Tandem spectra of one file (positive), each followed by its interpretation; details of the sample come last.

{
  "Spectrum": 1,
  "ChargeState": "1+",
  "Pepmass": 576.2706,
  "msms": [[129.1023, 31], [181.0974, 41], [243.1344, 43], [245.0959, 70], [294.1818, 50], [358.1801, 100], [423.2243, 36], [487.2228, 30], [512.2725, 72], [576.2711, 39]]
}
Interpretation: Ion C24H42N5O9S+, likely [M+H]+ of C24H41N5O9S; structure open. Likely class: Polypeptides. (p = 0.98). Eluted at 1.6 min.
Peak assignments: m/z 181.0974 C9H13N2O2+ | m/z 243.1344 C11H19N2O4+ | m/z 294.1818 C15H24N3O3+ | m/z 358.1801 C16H28N3O4S+ | m/z 423.2243 C20H31N4O6+ (loss of C4H11NO3S) | m/z 487.2228 C21H35N4O7S+ (loss of C3H7NO2) | m/z 512.2725 C23H38N5O8+ (loss of CH4OS) | m/z 576.2711 C24H42N5O9S+ precursor

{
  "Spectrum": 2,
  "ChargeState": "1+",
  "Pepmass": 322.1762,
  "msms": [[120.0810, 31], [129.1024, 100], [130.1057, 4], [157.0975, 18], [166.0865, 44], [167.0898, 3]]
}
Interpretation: Ion C16H24N3O4+, likely [M+H]+ of C16H23N3O4; structure open. (p = 1.00). Eluted at 2.4 min.
Peak assignments: m/z 157.0975 C7H13N2O2+ (loss of C9H11NO2) | m/z 166.0865 C9H12NO2+ (loss of C7H12N2O2)

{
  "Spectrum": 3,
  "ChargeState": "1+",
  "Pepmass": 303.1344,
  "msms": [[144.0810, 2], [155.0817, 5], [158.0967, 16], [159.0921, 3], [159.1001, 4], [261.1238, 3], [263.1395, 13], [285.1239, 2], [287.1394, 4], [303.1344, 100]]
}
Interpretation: Ion C16H19N2O4+, likely [M+H]+ of C16H18N2O4; structure open. (p = 0.85). Eluted at 2.1 min.
Peak assignments: m/z 144.0810 C10H10N+ (loss of C6H9NO4) | m/z 155.0817 C7H11N2O2+ (loss of C9H8O2) | m/z 158.0967 C11H12N+ (loss of C5H7NO4) | m/z 159.0921 C10H11N2+ (loss of C6H8O4) | m/z 261.1238 C14H17N2O3+ (loss of C2H2O) | m/z 285.1239 C16H17N2O3+ (loss of H2O) | m/z 303.1344 C16H19N2O4+ precursor

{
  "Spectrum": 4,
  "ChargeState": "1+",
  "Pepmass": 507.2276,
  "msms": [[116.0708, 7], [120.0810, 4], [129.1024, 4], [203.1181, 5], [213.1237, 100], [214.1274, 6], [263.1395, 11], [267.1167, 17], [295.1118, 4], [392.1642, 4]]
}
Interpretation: Ion C24H35N4O6S+, likely [M+H]+ of C24H34N4O6S; structure open. (p = 1.00). Eluted at 2.8 min.
Peak assignments: m/z 116.0708 C5H10NO2+ | m/z 203.1181 C12H15N2O+ | m/z 213.1237 C10H17N2O3+ | m/z 263.1395 C14H19N2O3+

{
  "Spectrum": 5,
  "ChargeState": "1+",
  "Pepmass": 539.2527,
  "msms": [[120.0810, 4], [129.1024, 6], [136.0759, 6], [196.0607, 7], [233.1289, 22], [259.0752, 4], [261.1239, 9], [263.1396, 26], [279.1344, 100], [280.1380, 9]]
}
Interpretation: Ion C28H35N4O7+, likely [M+H]+ of C28H34N4O7; structure open. (p = 1.00). Eluted at 2.2 min.
Peak assignments: m/z 136.0759 C8H10NO+ | m/z 196.0607 C9H10NO4+ | m/z 233.1289 C13H17N2O2+ | m/z 259.0752 C18H11O2+ | m/z 261.1239 C14H17N2O3+ | m/z 263.1396 C14H19N2O3+ | m/z 279.1344 C14H19N2O4+
Ranked candidates for C28H34N4O7 [M+H]+: O=C(O)C(Cc1ccc(O)cc1)NC(=O)C1CCCN1C(=O)C(Cc1ccc(O)cc1)NC(=O)C1CCCN1 (in silico): 0.13 | O=C(O)C(Cc1ccccc1)NC(=O)C1CC(O)CN1C(=O)C(Cc1ccc(O)cc1)NC(=O)C1CCCN1 (in silico): 0.04 | none of these: 0.83

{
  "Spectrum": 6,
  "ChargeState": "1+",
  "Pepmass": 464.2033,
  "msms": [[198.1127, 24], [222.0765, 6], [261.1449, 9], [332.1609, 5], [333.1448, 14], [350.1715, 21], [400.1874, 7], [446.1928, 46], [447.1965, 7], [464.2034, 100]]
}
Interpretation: Best formula C22H29N3O8 as [M+H]+; not identified further. Eluted at 4.2 min.
Peak assignments: m/z 198.1127 C10H16NO3+ | m/z 222.0765 C11H12NO4+ | m/z 261.1449 C11H21N2O5+ | m/z 332.1609 C17H22N3O4+ (loss of C5H8O4) | m/z 333.1448 C17H21N2O5+ (loss of C5H9NO3) | m/z 350.1715 C17H24N3O5+ (loss of C5H6O3) | m/z 400.1874 C21H26N3O5+ (loss of CH2O2 + H2O) | m/z 446.1928 C22H28N3O7+ (loss of H2O) | m/z 464.2034 C22H30N3O8+ precursor

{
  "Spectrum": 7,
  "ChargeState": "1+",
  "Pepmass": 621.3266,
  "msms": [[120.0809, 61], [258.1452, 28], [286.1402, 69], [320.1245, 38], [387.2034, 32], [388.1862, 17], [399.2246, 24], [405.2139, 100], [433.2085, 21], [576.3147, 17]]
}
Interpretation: Ion C29H45N6O9+, likely [M+H]+ of C29H44N6O9; structure open. (p = 0.90). Eluted at 3.2 min.
Peak assignments: m/z 258.1452 C11H20N3O4+ | m/z 286.1402 C12H20N3O5+ | m/z 320.1245 C15H18N3O5+ | m/z 387.2034 C20H27N4O4+ | m/z 388.1862 C20H26N3O5+ | m/z 399.2246 C18H31N4O6+ | m/z 433.2085 C21H29N4O6+ (loss of C8H16N2O3)

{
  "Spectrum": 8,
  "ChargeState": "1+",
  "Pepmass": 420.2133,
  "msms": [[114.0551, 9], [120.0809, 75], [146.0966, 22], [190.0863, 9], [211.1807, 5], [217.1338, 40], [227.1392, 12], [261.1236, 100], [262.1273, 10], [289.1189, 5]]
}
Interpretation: Ion C21H30N3O6+, likely [M+H]+ of C21H29N3O6; structure open. (p = 0.87). Eluted at 3.4 min.
Peak assignments: m/z 114.0551 C5H8NO2+ | m/z 146.0966 C10H12N+ | m/z 190.0863 C11H12NO2+ | m/z 211.1807 C12H23N2O+ | m/z 217.1338 C13H17N2O+ | m/z 227.1392 C11H19N2O3+ (loss of C10H11NO3) | m/z 261.1236 C14H17N2O3+ (loss of C7H13NO3) | m/z 289.1189 C15H17N2O4+ (loss of C6H13NO2)

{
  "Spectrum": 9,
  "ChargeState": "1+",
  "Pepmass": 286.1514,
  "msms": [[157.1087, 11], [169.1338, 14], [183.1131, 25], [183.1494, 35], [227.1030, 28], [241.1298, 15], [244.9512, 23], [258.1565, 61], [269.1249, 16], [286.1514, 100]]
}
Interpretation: Ion formula C11H20N5O4+; adduct and structure open. Possibly formed in the source. (p = 0.92). Eluted at 0.7 min.
Peak assignments: m/z 157.1087 C6H13N4O+ (loss of C5H7NO3) | m/z 169.1338 C9H17N2O+ (loss of C2H3N3O3) | m/z 183.1131 C9H15N2O2+ (loss of C2H5N3O2) | m/z 183.1494 C10H19N2O+ (loss of CHN3O3) | m/z 227.1030 C10H15N2O4+ (loss of CH5N3) | m/z 241.1298 C10H17N4O3+ (loss of CH3NO) | m/z 258.1565 C10H20N5O3+ (loss of CO) | m/z 269.1249 C11H17N4O4+ (loss of NH3) | m/z 286.1514 C11H20N5O4+ precursor

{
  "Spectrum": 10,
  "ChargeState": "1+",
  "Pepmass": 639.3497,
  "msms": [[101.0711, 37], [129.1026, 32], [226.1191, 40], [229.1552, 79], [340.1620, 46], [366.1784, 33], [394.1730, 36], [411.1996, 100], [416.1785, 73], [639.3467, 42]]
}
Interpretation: Ion C28H47N8O9+, likely [M+H]+ of C28H46N8O9; structure open. (p = 0.96). Eluted at 2.3 min.
Peak assignments: m/z 101.0711 C4H9N2O+ | m/z 226.1191 C10H16N3O3+ | m/z 229.1552 C11H21N2O3+ | m/z 340.1620 C14H22N5O5+ | m/z 366.1784 C16H24N5O5+ | m/z 394.1730 C17H24N5O6+ | m/z 411.1996 C17H27N6O6+ | m/z 416.1785 C16H26N5O8+ | m/z 639.3467 C28H47N8O9+ precursor

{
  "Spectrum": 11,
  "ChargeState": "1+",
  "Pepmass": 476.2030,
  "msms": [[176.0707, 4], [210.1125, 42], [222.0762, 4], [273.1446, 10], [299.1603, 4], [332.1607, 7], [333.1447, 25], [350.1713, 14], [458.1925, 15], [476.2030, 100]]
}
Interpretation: Ion C23H30N3O8+, likely [M+H]+ of C23H29N3O8; structure open. (p = 0.91). Eluted at 4.5 min.
Peak assignments: m/z 176.0707 C10H10NO2+ | m/z 210.1125 C11H16NO3+ | m/z 222.0762 C11H12NO4+ | m/z 273.1446 C12H21N2O5+ | m/z 299.1603 C14H23N2O5+ (loss of C9H7NO3) | m/z 332.1607 C17H22N3O4+ (loss of C6H8O4) | m/z 333.1447 C17H21N2O5+ (loss of C6H9NO3) | m/z 350.1713 C17H24N3O5+ (loss of C6H6O3) | m/z 458.1925 C23H28N3O7+ (loss of H2O) | m/z 476.2030 C23H30N3O8+ precursor
Ranked candidates for C23H29N3O8 [M+H]+: CC1OC(c2ccccc2O)=NC1C(=O)NC(CCCCNC(=O)C=CCCC(=O)O)C(=O)O (in silico): 0.17 | none of these: 0.83

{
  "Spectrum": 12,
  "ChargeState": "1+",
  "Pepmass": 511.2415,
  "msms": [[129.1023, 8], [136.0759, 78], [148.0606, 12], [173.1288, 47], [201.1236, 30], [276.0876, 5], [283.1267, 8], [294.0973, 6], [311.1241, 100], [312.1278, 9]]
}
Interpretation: Ion C23H35N4O9+, likely [M+H]+ of C23H34N4O9; structure open. (p = 1.00). Eluted at 1.0 min.
Peak assignments: m/z 136.0759 C8H10NO+ | m/z 148.0606 C5H10NO4+ | m/z 173.1288 C8H17N2O2+ | m/z 201.1236 C9H17N2O3+ | m/z 276.0876 C14H14NO5+ | m/z 294.0973 C14H16NO6+ | m/z 311.1241 C14H19N2O6+

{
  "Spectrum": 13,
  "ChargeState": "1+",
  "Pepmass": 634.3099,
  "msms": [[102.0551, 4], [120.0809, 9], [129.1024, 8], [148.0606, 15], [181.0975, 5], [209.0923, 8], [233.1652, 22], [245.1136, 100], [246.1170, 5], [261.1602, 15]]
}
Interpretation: Ion C30H44N5O10+, likely [M+H]+ of C30H43N5O10; structure open. Likely class: Polypeptides. (p = 0.97). Eluted at 2.5 min.
Peak assignments: m/z 148.0606 C5H10NO4+ | m/z 181.0975 C9H13N2O2+ | m/z 209.0923 C10H13N2O3+ | m/z 233.1652 C14H21N2O+ | m/z 245.1136 C10H17N2O5+ | m/z 261.1602 C15H21N2O2+

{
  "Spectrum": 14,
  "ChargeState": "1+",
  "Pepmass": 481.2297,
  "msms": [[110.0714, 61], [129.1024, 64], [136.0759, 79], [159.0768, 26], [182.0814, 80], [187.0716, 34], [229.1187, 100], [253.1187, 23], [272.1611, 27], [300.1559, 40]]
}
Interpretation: Ion C22H33N4O8+, likely [M+H]+ of C22H32N4O8; structure open. (p = 0.98). Eluted at 1.8 min.
Peak assignments: m/z 110.0714 C5H8N3+ | m/z 136.0759 C8H10NO+ | m/z 159.0768 C6H11N2O3+ | m/z 182.0814 C9H12NO3+ | m/z 187.0716 C7H11N2O4+ | m/z 229.1187 C10H17N2O4+ | m/z 253.1187 C12H17N2O4+ | m/z 272.1611 C12H22N3O4+ | m/z 300.1559 C13H22N3O5+ (loss of C9H11NO3)

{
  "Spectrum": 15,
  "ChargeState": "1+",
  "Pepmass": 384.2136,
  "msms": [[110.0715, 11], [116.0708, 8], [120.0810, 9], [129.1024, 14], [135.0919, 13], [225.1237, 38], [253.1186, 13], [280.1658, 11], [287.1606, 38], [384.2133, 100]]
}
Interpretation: Ion C18H30N3O6+, likely [M+H]+ of C18H29N3O6; structure open. (p = 0.98). Eluted at 2.1 min.
Peak assignments: m/z 110.0715 C5H8N3+ | m/z 116.0708 C5H10NO2+ | m/z 135.0919 C8H11N2+ | m/z 225.1237 C11H17N2O3+ (loss of C7H13NO3) | m/z 253.1186 C12H17N2O4+ (loss of C6H13NO2) | m/z 280.1658 C14H22N3O3+ (loss of C4H8O3) | m/z 287.1606 C13H23N2O5+ (loss of C5H7NO) | m/z 384.2133 C18H30N3O6+ precursor

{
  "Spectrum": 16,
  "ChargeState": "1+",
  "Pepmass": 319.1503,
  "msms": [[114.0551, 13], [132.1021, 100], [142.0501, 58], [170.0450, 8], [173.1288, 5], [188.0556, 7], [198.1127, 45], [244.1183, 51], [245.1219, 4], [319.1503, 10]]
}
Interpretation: Ion C13H23N2O7+, likely [M+H]+ of C13H22N2O7; structure open. Likely class: Carboxylic acids and derivatives. (p = 1.00). Eluted at 1.2 min.
Peak assignments: m/z 114.0551 C5H8NO2+ | m/z 132.1021 C6H14NO2+ (loss of C7H9NO5) | m/z 142.0501 C6H8NO3+ (loss of C7H15NO4) | m/z 170.0450 C7H8NO4+ (loss of C6H15NO3) | m/z 173.1288 C8H17N2O2+ (loss of C5H6O5) | m/z 188.0556 C7H10NO5+ (loss of C6H13NO2) | m/z 198.1127 C10H16NO3+ (loss of C3H7NO4) | m/z 244.1183 C11H18NO5+ (loss of C2H5NO2) | m/z 319.1503 C13H23N2O7+ precursor

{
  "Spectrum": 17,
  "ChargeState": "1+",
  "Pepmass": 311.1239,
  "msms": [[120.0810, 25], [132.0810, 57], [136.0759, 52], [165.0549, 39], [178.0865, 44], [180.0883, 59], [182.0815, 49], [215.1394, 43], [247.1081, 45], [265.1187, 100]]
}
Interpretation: Ion C14H19N2O6+, likely [M+H]+ of C14H18N2O6; structure open. (p = 0.98). Eluted at 0.6 min.
Peak assignments: m/z 132.0810 C9H10N+ (loss of C5H9NO6) | m/z 136.0759 C8H10NO+ (loss of C6H9NO5) | m/z 165.0549 C9H9O3+ (loss of C5H10N2O3) | m/z 178.0865 C10H12NO2+ (loss of C4H7NO4) | m/z 182.0815 C9H12NO3+ (loss of C5H7NO3) | m/z 247.1081 C13H15N2O3+ (loss of CH2O2 + H2O) | m/z 265.1187 C13H17N2O4+ (loss of CH2O2)

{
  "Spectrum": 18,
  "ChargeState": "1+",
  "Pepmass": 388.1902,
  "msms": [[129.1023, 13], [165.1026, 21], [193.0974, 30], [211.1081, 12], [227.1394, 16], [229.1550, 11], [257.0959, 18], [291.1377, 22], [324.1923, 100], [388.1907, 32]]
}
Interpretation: Ion C17H30N3O5S+, likely [M+H]+ of C17H29N3O5S; structure open. Likely class: Carboxylic acids and derivatives. (p = 0.96). Eluted at 1.5 min.
Peak assignments: m/z 165.1026 C9H13N2O+ | m/z 193.0974 C10H13N2O2+ (loss of C7H17NO3S) | m/z 211.1081 C10H15N2O3+ (loss of C7H15NO2S) | m/z 227.1394 C11H19N2O3+ (loss of C6H11NO2S) | m/z 229.1550 C11H21N2O3+ (loss of C6H9NO2S) | m/z 257.0959 C11H17N2O3S+ (loss of C6H13NO2) | m/z 291.1377 C12H23N2O4S+ (loss of C5H7NO) | m/z 324.1923 C16H26N3O4+ (loss of CH4OS) | m/z 388.1907 C17H30N3O5S+ precursor

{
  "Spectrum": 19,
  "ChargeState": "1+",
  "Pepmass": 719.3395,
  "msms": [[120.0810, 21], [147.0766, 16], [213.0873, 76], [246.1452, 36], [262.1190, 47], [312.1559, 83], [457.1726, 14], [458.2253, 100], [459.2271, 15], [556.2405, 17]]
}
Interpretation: Ion C32H47N8O11+, likely [M+H]+ of C32H46N8O11; structure open. Likely class: Polypeptides. (p = 0.91). Eluted at 2.1 min.
Peak assignments: m/z 147.0766 C5H11N2O3+ | m/z 213.0873 C9H13N2O4+ | m/z 246.1452 C10H20N3O4+ | m/z 262.1190 C13H16N3O3+ | m/z 458.2253 C19H32N5O8+ | m/z 556.2405 C27H34N5O8+ (loss of C5H13N3O3)
Ranked candidates for C32H46N8O11 [M+H]+: CC(C)C(NC(=O)C(CC(=O)O)NC(=O)C1CCCN1C(=O)C(CC(N)=O)NC(=O)C(N)Cc1ccccc1)C(=O)NC(CCC(N)=O)C(=O)O (in silico): 0.16 | none of these: 0.84

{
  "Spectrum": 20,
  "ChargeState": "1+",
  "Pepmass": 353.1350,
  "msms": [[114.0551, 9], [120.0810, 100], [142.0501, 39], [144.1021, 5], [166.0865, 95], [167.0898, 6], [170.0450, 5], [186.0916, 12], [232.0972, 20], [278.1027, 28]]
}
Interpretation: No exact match. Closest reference: Glutamylphenylalanine, NC(CCC(=O)NC(Cc1ccccc1)C(=O)O)C(=O)O ([M+H]+ 295.1288), shifted by +58.0055 (+C2H2O2). Ion C16H21N2O7+, neutral C16H20N2O7. Treat the relationship as a lead only. Eluted at 1.7 min.
Peak assignments: m/z 114.0551 C5H8NO2+ | m/z 142.0501 C6H8NO3+ | m/z 166.0865 C9H12NO2+ (loss of C7H9NO5) | m/z 186.0916 C12H12NO+ (loss of C4H9NO6) | m/z 232.0972 C13H14NO3+ (loss of C3H7NO4) | m/z 278.1027 C14H16NO5+ (loss of C2H5NO2)

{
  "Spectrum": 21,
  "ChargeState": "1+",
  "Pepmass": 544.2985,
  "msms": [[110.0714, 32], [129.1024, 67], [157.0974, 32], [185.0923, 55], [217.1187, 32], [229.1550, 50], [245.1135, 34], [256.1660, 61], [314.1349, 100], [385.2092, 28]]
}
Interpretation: Ion C24H42N5O9+, likely [M+H]+ of C24H41N5O9; structure open. (p = 0.95). Eluted at 2.4 min.
Peak assignments: m/z 110.0714 C5H8N3+ | m/z 157.0974 C7H13N2O2+ | m/z 185.0923 C8H13N2O3+ | m/z 217.1187 C9H17N2O4+ | m/z 229.1550 C11H21N2O3+ | m/z 245.1135 C10H17N2O5+ | m/z 256.1660 C12H22N3O3+ | m/z 314.1349 C13H20N3O6+ | m/z 385.2092 C17H29N4O6+ (loss of C7H13NO3)
Ranked candidates for C24H41N5O9 [M+H]+: CC(C)CC(NC(=O)C(NC(=O)C(CCC(=O)O)NC(=O)C1CCCN1C(=O)C(N)CO)C(C)C)C(=O)O (in silico): 0.10 | CCC(C)C(NC(=O)C(NC(=O)C(CCC(=O)O)NC(=O)C1CCCN1C(=O)C(N)CO)C(C)C)C(=O)O (in silico): 0.05 | none of these: 0.85

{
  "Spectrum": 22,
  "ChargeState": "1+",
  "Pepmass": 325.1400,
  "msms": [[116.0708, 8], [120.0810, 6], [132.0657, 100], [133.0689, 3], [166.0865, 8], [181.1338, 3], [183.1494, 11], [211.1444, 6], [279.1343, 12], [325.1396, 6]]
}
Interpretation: Ion C15H21N2O6+, likely [M+H]+ of C15H20N2O6; structure open. Likely class: Carboxylic acids and derivatives. (p = 0.99). Eluted at 2.1 min.
Peak assignments: m/z 116.0708 C5H10NO2+ | m/z 132.0657 C5H10NO3+ (loss of C10H11NO3) | m/z 166.0865 C9H12NO2+ (loss of C6H9NO4) | m/z 211.1444 C11H19N2O2+ (loss of C4H2O4) | m/z 279.1343 C14H19N2O4+ (loss of CH2O2) | m/z 325.1396 C15H21N2O6+ precursor

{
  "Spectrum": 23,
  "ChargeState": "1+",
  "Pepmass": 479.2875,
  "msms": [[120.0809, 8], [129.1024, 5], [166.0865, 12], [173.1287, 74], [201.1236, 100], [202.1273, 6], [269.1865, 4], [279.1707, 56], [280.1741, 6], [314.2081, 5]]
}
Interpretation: Ion formula C24H39N4O6+; adduct and structure open. Likely class: Polypeptides. Possibly formed in the source. (p = 0.96). Eluted at 3.2 min.
Peak assignments: m/z 166.0865 C9H12NO2+ | m/z 173.1287 C8H17N2O2+ | m/z 201.1236 C9H17N2O3+ | m/z 279.1707 C15H23N2O3+ | m/z 314.2081 C15H28N3O4+ (loss of C9H11NO2)

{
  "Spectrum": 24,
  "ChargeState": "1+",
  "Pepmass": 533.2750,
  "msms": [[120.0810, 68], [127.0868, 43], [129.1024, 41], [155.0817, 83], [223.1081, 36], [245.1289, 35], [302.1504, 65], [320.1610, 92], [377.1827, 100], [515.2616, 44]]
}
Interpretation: Ion C25H37N6O7+, likely [M+H]+ of C25H36N6O7; structure open. Likely class: Polypeptides. (p = 0.91). Eluted at 2.8 min.
Peak assignments: m/z 127.0868 C6H11N2O+ | m/z 155.0817 C7H11N2O2+ | m/z 223.1081 C11H15N2O3+ | m/z 245.1289 C14H17N2O2+ | m/z 302.1504 C16H20N3O3+ | m/z 320.1610 C16H22N3O4+ | m/z 377.1827 C18H25N4O5+ (loss of C7H12N2O2) | m/z 515.2616 C25H35N6O6+ (loss of H2O)

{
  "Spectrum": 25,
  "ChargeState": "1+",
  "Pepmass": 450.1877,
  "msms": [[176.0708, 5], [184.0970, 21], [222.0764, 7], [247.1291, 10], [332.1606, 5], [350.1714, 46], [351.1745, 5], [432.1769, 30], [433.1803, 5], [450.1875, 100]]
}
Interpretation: Level 4: C21H27N3O8 | [M+H]+. Eluted at 4.1 min.
Peak assignments: m/z 176.0708 C10H10NO2+ | m/z 184.0970 C9H14NO3+ | m/z 222.0764 C11H12NO4+ | m/z 247.1291 C10H19N2O5+ | m/z 332.1606 C17H22N3O4+ (loss of C4H6O4) | m/z 350.1714 C17H24N3O5+ (loss of C4H4O3) | m/z 432.1769 C21H26N3O7+ (loss of H2O) | m/z 450.1875 C21H28N3O8+ precursor

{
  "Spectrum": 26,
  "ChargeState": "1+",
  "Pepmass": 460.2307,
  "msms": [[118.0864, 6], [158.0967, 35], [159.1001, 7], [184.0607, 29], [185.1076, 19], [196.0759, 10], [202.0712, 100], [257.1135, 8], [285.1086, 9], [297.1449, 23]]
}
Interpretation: Ion C20H34N3O9+, likely [M+H]+ of C20H33N3O9; structure open. Likely class: Carboxylic acids and derivatives. (p = 0.96). Eluted at 3.3 min.
Peak assignments: m/z 118.0864 C5H12NO2+ | m/z 158.0967 C11H12N+ | m/z 184.0607 C8H10NO4+ | m/z 185.1076 C12H13N2+ | m/z 196.0759 C13H10NO+ | m/z 202.0712 C8H12NO5+ | m/z 257.1135 C11H17N2O5+ | m/z 285.1086 C12H17N2O6+ (loss of C8H17NO3) | m/z 297.1449 C14H21N2O5+ (loss of C6H13NO4)

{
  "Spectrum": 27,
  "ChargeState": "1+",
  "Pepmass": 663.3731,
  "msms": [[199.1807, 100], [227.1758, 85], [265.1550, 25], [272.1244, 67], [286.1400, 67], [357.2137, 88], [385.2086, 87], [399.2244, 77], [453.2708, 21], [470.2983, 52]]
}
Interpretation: Ion C32H51N6O9+, likely [M+H]+ of C32H50N6O9; structure open. (p = 0.97). Eluted at 3.7 min.
Peak assignments: m/z 199.1807 C11H23N2O+ | m/z 227.1758 C12H23N2O2+ | m/z 265.1550 C14H21N2O3+ | m/z 272.1244 C11H18N3O5+ | m/z 286.1400 C12H20N3O5+ | m/z 357.2137 C16H29N4O5+ | m/z 385.2086 C17H29N4O6+ | m/z 399.2244 C18H31N4O6+ | m/z 453.2708 C22H37N4O6+ | m/z 470.2983 C22H40N5O6+ (loss of C10H11NO3)

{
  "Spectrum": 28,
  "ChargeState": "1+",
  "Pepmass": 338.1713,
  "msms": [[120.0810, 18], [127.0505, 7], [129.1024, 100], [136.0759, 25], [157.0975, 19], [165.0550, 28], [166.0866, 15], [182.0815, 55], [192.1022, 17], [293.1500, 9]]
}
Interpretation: Ion C16H24N3O5+, likely [M+H]+ of C16H23N3O5; structure open. (p = 0.99). Eluted at 1.1 min.
Peak assignments: m/z 127.0505 C5H7N2O2+ | m/z 136.0759 C8H10NO+ | m/z 157.0975 C7H13N2O2+ (loss of C9H11NO3) | m/z 165.0550 C9H9O3+ (loss of C7H15N3O2) | m/z 166.0866 C9H12NO2+ (loss of C7H12N2O3) | m/z 182.0815 C9H12NO3+ (loss of C7H12N2O2) | m/z 192.1022 C11H14NO2+ (loss of C5H10N2O3) | m/z 293.1500 C15H21N2O4+ (loss of CH3NO)
Ranked candidates for C16H23N3O5 [M+H]+: Val-Gly-Tyr, CC(C)C(N)C(=O)NCC(=O)NC(Cc1ccc(O)cc1)C(=O)O: 0.45 | Gly-Val-Tyr, CC(C)C(NC(=O)CN)C(=O)NC(Cc1ccc(O)cc1)C(=O)O: 0.13 | none of these: 0.42

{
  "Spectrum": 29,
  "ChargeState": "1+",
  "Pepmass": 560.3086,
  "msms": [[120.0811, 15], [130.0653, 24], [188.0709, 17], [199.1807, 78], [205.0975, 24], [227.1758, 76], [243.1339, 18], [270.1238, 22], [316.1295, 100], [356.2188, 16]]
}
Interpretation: Ion C28H42N5O7+, likely [M+H]+ of C28H41N5O7; structure open. (p = 0.99). Eluted at 3.5 min.
Peak assignments: m/z 130.0653 C9H8N+ | m/z 188.0709 C11H10NO2+ | m/z 199.1807 C11H23N2O+ | m/z 205.0975 C11H13N2O2+ | m/z 227.1758 C12H23N2O2+ | m/z 243.1339 C11H19N2O4+ | m/z 270.1238 C15H16N3O2+ | m/z 316.1295 C16H18N3O4+ | m/z 356.2188 C17H30N3O5+

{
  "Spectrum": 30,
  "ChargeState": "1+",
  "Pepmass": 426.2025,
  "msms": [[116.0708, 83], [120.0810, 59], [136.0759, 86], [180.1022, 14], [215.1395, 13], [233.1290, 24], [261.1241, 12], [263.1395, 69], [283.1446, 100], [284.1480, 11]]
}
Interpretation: C23H28N3O5+ fits the precursor and fragments; [M+H]+ of C23H27N3O5. Structure not assigned. Eluted at 2.8 min.
Peak assignments: m/z 116.0708 C5H10NO2+ | m/z 136.0759 C8H10NO+ | m/z 180.1022 C10H14NO2+ | m/z 215.1395 C10H19N2O3+ | m/z 233.1290 C13H17N2O2+ (loss of C10H11NO3) | m/z 261.1241 C14H17N2O3+ (loss of C9H11NO2) | m/z 263.1395 C14H19N2O3+ (loss of C9H9NO2) | m/z 283.1446 C17H19N2O2+ (loss of C6H9NO3)

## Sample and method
Organism: Mycobacterium sp. BK086
MS platform: Q Exactive
Preparation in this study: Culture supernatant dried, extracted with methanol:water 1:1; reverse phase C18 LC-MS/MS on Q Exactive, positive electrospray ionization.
Run details: medium: R2A; extract: methanol-water (1:1); material: culture supernatant; strain: Mycobacterium sp. BK086; method: C18 reverse phase, positive mode, Q Exactive
Data set: Populus trees 153 microbial isolates
